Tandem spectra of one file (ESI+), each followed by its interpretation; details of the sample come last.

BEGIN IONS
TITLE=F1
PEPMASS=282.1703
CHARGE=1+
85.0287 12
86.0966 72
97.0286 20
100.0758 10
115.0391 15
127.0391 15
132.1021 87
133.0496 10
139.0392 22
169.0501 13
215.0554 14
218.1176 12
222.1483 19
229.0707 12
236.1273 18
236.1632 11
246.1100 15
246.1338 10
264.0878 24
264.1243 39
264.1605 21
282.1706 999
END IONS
The ion is C15H24NO4+. Likely class: Carboxylic acids and derivatives. Retention time: 1.0 min.
Assigned peaks: 282.1706: C15H24NO4+ (precursor); 264.1605: C15H22NO3+ (H2O lost); 222.1483: C13H20NO2+ (C2H4O2 lost); 218.1176: C13H16NO2+ (C2H8O2 lost); 169.0501: C8H9O4+; 139.0392: C7H7O3+; 133.0496: C5H9O4+; 132.1021: C6H14NO2+; 127.0391: C6H7O3+; 115.0391: C5H7O3+; 100.0758: C5H10NO+; 97.0286: C5H5O2+; 86.0966: C5H12N+; 85.0287: C4H5O2+

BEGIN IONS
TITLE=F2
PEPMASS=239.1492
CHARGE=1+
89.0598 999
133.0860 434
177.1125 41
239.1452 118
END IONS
The ion is C10H23O6+. Likely class: Organooxygen compounds. Retention time: 1.0 min.
Assigned peaks: 177.1125: C8H17O4+ (C2H6O2 lost); 133.0860: C6H13O3+; 89.0598: C4H9O2+

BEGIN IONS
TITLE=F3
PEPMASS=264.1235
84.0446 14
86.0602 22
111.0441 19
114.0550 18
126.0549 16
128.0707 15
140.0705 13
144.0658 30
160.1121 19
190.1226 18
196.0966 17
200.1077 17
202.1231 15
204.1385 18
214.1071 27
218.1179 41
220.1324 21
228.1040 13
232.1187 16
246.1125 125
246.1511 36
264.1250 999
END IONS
No annotation. Retention time: 1.0 min.

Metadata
Source given for the study: environmental samples
MS platform: Q Exactive
Study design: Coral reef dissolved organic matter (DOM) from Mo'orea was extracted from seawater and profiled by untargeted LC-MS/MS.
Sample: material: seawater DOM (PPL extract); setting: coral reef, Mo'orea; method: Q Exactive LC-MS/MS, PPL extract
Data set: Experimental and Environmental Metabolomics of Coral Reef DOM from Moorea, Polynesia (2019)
